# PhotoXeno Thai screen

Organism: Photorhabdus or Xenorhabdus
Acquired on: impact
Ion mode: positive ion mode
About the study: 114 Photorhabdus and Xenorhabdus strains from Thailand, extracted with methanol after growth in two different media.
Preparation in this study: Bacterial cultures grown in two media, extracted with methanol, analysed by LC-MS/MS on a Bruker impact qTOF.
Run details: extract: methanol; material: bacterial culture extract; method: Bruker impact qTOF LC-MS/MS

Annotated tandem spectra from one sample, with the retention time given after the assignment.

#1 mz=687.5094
strong (>30%): 453.3430 340.2592 100.1108 [C6H14N+]
medium (5-30%): 566.4266 454.3461 341.2624 326.2437 227.1752 [C12H23N2O2+] 213.1596 [C11H21N2O2+] 210.1487 [C12H20NO2+] 199.1804 [C11H23N2O+] 196.1330 [C11H18NO2+] 185.1648 [C10H21N2O+]
weak (<5%): 567.4301 455.3492 342.2652 327.2469 241.1909 228.1785 214.1628 211.1519 197.1362 142.0856 [C7H12NO2+] 114.0903 101.1142
Identity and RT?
C38H67N6O5+; most likely C38H66N6O5 as [M+H]+. No structure assigned. Likely class: Carboxylic acids and derivatives. RT 491 s.
Possible structures for C38H66N6O5 [M+H]+ (probability): 0.12 CC(C)C(NC(=O)C(C(C)C)N(C)C)C(=O)N(C)C(C(=O)N(C)C(C(=O)N(C)C(C(=O)NCCc1ccccc1)C(C)C)C(C)C)C(C)C (in silico); 0.10 CNC(CC(C)C)C(=O)NC(C(=O)N(C)C(C(=O)N(C)C(C(=O)N(C)C(C(=O)NCCc1ccccc1)C(C)C)C(C)C)C(C)C)C(C)C; 0.78 not listed

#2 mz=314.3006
strong (>30%): 254.2835 [C17H36N+ (loss of C2H4O2)]
medium (5-30%): 296.2947 [C19H38NO+ (loss of H2O)] 255.2875 97.1002 [C7H13+]
weak (<5%): 297.2991 272.2940 256.2885 184.1681 111.1168
Annotation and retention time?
C19H40NO2+; most likely C19H39NO2 as [M+H]+. No structure assigned. Likely class: Carboxylic acids and derivatives. RT 746 s.
Possible structures for C19H39NO2 [M+H]+ (probability): 0.10 CCCCCCCCCCCCCCC(O)C(C)NC(C)=O (in silico); 0.90 not listed

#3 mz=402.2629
strong (>30%): 150.0579 [C5H12NO2S+] 133.0311 [C5H9O2S+] 104.0518 [C4H10NS+]
medium (5-30%): 336.2527 217.1949 151.0605 109.1007 [C8H13+] 102.0538 [C4H8NO2+] 95.0844 [C7H11+]
weak (<5%): 384.2573 [C21H38NO3S+ (loss of H2O)] 354.2642 [C20H36NO4+ (loss of CH4S)] 337.2544 290.2485 252.2317 [C16H30NO+] 235.2074 218.1990 193.1956 152.0539 147.1160 [C11H15+] 144.0647 [C6H10NO3+] 137.1328 [C10H17+] 135.1165 [C10H15+] 135.0274 134.0332 133.1011 [C10H13+] 123.1159 [C9H15+] 121.1003 [C9H13+] 119.0842 [C9H11+] 107.0846 [C8H11+] 106.0474 105.0695 105.0547 98.0592 [C5H8NO+] 97.0999 [C7H13+] 97.0637 [C6H9O+] 96.0876
Annotation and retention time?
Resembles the [M+H]+ spectrum of 3-hydroxytetradecanoyl methionine (CCCCCCCCCCCC(O)CC(=O)NC(CCSC)C(=O)O, m/z 376.2516); the precursor differs by +C2H2. That gives C21H39NO4S ([M+H]+). Likely change: C2H2 more (two carbons and a double bond). The link is tentative. RT 648 s.

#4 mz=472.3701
strong (>30%): 472.3742 [precursor] 298.2740 [C18H36NO2+] 147.1125 [C6H15N2O2+] 130.0858 [C6H12NO2+]
medium (5-30%): 326.2694 246.1825 129.1015 [C6H13N2O+] 100.1110 [C6H14N+]
weak (<5%): 468.4015 454.3624 340.2574 327.2746 299.2771 284.2206 283.7231 281.2712 280.2638 [C18H34NO+] 241.1931 227.1739 209.1910 185.1691 168.0177 156.1015 148.1160 142.0864 133.0841 131.0884 128.1055 124.0806 115.0311 114.0905 111.1158 102.0666 [C3H8N3O+] 101.1057 97.0998
Which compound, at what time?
C25H50N3O5+; most likely C25H49N3O5 as [M+H]+. No structure assigned. Likely class: Polypeptides. RT 514 s.

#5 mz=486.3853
strong (>30%): 486.3892 [precursor] 312.2892 [C19H38NO2+] 147.1122 [C6H15N2O2+] 130.0854 [C6H12NO2+]
medium (5-30%): 340.2841 [C20H38NO3+] 313.2930 260.1966 148.1154 129.1015 [C6H13N2O+]
weak (<5%): 468.3786 341.2878 294.2791 261.2002 209.1894 131.0887 101.1063
Identity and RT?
C26H52N3O5+; most likely C26H51N3O5 as [M+H]+. No structure assigned. Likely class: Polypeptides. RT 528 s.
Possible structures for C26H51N3O5 [M+H]+ (probability): 0.09 CCCCCCCCCCCC(O)CC(=O)NC(C(=O)NC(CCCCN)C(=O)O)C(C)CC (in silico); 0.04 CCCCCCCCCCCC(O)CC(=O)NC(CC(C)C)C(=O)NC(CCCCN)C(=O)O (in silico); 0.87 not listed

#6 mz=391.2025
strong (>30%): 355.1863 [C17H27N2O6+ (loss of 2 H2O)] 307.1654 [C16H23N2O4+ (loss of CH8O4)] 230.1387 [C11H20NO4+]
medium (5-30%): 373.1968 [C17H29N2O7+ (loss of H2O)] 356.1902 308.1687 248.1487 [C11H22NO5+] 242.1023 [C11H16NO5+] 231.1419 229.1544 [C11H21N2O3+] 212.1284 [C11H18NO3+] 194.1174 [C11H16NO2+] 164.1075 [C10H14NO+] 128.1066 [C7H14NO+] 116.0696 [C5H10NO2+] 98.0953 [C6H12N+]
weak (<5%): 391.2080 [precursor] 374.2016 357.1988 337.1744 309.1793 [C16H25N2O4+ (loss of CH6O4)] 213.1330 198.1137 194.0806 184.0965 170.1168 170.0817 156.0660 150.0902 149.0222 140.1067 138.0542 134.9557 114.0539 97.0269 96.0437
Annotation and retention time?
C17H31N2O8+; most likely C17H30N2O8 as [M+H]+. No structure assigned. Likely class: Carboxylic acids and derivatives. RT 122 s.
Possible structures for C17H30N2O8 [M+H]+ (probability): 0.17 CC(C)CC(NCC(=O)C(O)C(O)C(O)CO)C(=O)N1CCCC1C(=O)O (in silico); 0.03 CCC(C)C(NCC(=O)C(O)C(O)C(O)CO)C(=O)N1CCCC1C(=O)O (in silico); 0.80 not listed

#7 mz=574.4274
strong (>30%): 453.3431 326.2436 213.1595 [C11H21N2O2+]
medium (5-30%): 454.3462 341.2624 340.2593 327.2468 210.1486 [C12H20NO2+] 185.1646 [C10H21N2O+] 100.1108 [C6H14N+]
weak (<5%): 455.3489 328.2496 249.1962 241.1907 227.1752 214.1628 211.1517 199.1801 196.1332 186.1680 156.1014 142.0857 128.1062 114.0905 101.1143
Identity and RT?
C32H56N5O4+; most likely C32H55N5O4 as [M+H]+. No structure assigned. Likely class: Carboxylic acids and derivatives. RT 458 s.
Possible structures for C32H55N5O4 [M+H]+ (probability): 0.11 CNC(C(=O)NC(C(=O)N(C)C(C(=O)N(C)C(CC(C)C)C(=O)NCCc1ccccc1)C(C)C)C(C)C)C(C)C (in silico); 0.10 Rhabdopeptide 1, CNC(CC(C)C)C(=O)N(C)C(C(=O)NC(C(=O)N(C)C(C(=O)NCCc1ccccc1)C(C)C)C(C)C)C(C)C; 0.04 CCC(C)C(C(=O)NCCc1ccccc1)N(C)C(=O)C(C(C)C)N(C)C(=O)C(NC(=O)C(NC)C(C)C)C(C)C (in silico); 0.03 CNC(CC(C)C)C(=O)NC(C(=O)N(C)C(C(=O)N(C)C(C(=O)NCCc1ccccc1)C(C)C)C(C)C)C(C)C; 0.72 not listed

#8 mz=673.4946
strong (>30%): 439.3274 326.2436
medium (5-30%): 552.4111 440.3303 327.2467 213.1596 [C11H21N2O2+] 196.1330 [C11H18NO2+] 185.1646 [C10H21N2O+]
weak (<5%): 553.4144 441.3331 328.2494 227.1753 214.1629 197.1363 186.1678 142.0856 [C7H12NO2+] 114.0905
Which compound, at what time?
C37H65N6O5+; most likely C37H64N6O5 as [M+H]+. No structure assigned. Likely class: Carboxylic acids and derivatives. RT 475 s.
Possible structures for C37H64N6O5 [M+H]+ (probability): 0.50 CNC(C(=O)NC(C(=O)N(C)C(C(=O)N(C)C(C(=O)N(C)C(C(=O)NCCc1ccccc1)C(C)C)C(C)C)C(C)C)C(C)C)C(C)C; 0.50 not listed

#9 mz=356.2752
strong (>30%): 132.1012 [C6H14NO2+] 95.0843 [C7H11+]
medium (5-30%): 133.1027 123.1161 [C9H15+] 119.0845 [C9H11+] 109.1001 [C8H13+]
weak (<5%): 338.2684 310.2747 292.2627 207.1745 189.1638 [C14H21+] 183.1740 179.1791 165.1636 [C12H21+] 163.1478 147.1163 137.0952 135.1156 130.0857 [C6H12NO2+] 125.0952 123.0798 121.1003 110.1032 107.0844 [C8H11+] 105.0687 97.0998 [C7H13+] 97.0639 96.0878
Which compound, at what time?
C20H38NO4+; most likely C20H37NO4 as [M+H]+. No structure assigned. Likely class: Carboxylic acids and derivatives. RT 616 s.

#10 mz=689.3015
strong (>30%): 388.1653 360.1705 317.1492 302.1507 285.1237 159.0921 [C10H11N2+] 133.0853 124.0800 102.0662
medium (5-30%): 689.3074 [precursor] 661.3110 [C38H41N6O5+ (loss of CO)] 574.2469 [C34H32N5O4+] 546.2480 389.1677 373.1649 345.1709 340.2591 326.2444 303.1526 257.1281 225.1016 [C14H13N2O+] 202.0858 [C12H12NO2+] 177.1117 174.0922 [C11H12NO+] 168.1064 166.0902 160.0939 155.0996 146.0926 144.0778 131.0690 130.0646 [C9H8N+] 117.0905 116.0699 [C5H10NO2+] 100.1108 99.0790
Which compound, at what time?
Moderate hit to xeneprotide A, CC1OC(=O)C2CCCN2C(=O)C(Cc2c[nH]c3ccccc23)NC(=O)C(Cc2c[nH]c3ccccc23)NC(=O)C1NC(=O)Cc1ccccc1; C39H40N6O6 as [M+H]+. The formula is firmer than the structure. Class: Organic acids and derivatives > Peptidomimetics. RT 524 s.

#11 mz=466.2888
strong (>30%): 325.2709 [C20H37O3+] 146.0943 [C10H12N+] 133.0843 [C6H13O3+] 124.0791 102.0664
medium (5-30%): 404.2820 401.2481 400.2447 [C17H39NO7P+ (loss of C5H6)] 398.8141 383.2321 [C21H36O4P+ (loss of CH9NO3)] 370.2267 347.6637 347.2710 [C19H40O3P+] 294.2763 [C19H36NO+] 274.1592 242.0149 227.1950 227.1782 [C17H23+] 227.1139 216.0601 [C5H15NO6P+] 206.1281 177.1115 [C8H17O4+] 176.0676 169.9533 161.0647 156.1012 [C8H14NO2+] 155.0986 135.1017 [C6H15O3+] 132.1003 [C6H14NO2+] 130.0648 [C9H8N+] 128.1035 124.0381 [C6H6NO2+] 111.1157 [C8H15+] 109.0996 [C8H13+] 101.1176 98.9824 [H4O4P+]
Annotation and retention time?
Fragments are those of a lysophosphatidylethanolamine. Mass fits LPE 17:1, C22H44NO7P, as [M+H]+. RT 630 s.

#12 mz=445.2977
strong (>30%): 245.1855 [C12H25N2O3+] 201.1231 [C9H17N2O3+] 173.1283 [C8H17N2O2+]
medium (5-30%): 246.1887 174.1314 128.1062 [C7H14NO+] 101.0698 [C4H9N2O+]
weak (<5%): 314.2070 213.1589 202.1265 199.1803 185.1647 155.1175 132.1012 129.1019 110.0956
Which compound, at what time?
C21H41N4O6+; most likely C21H40N4O6 as [M+H]+. No structure assigned. RT 346 s.
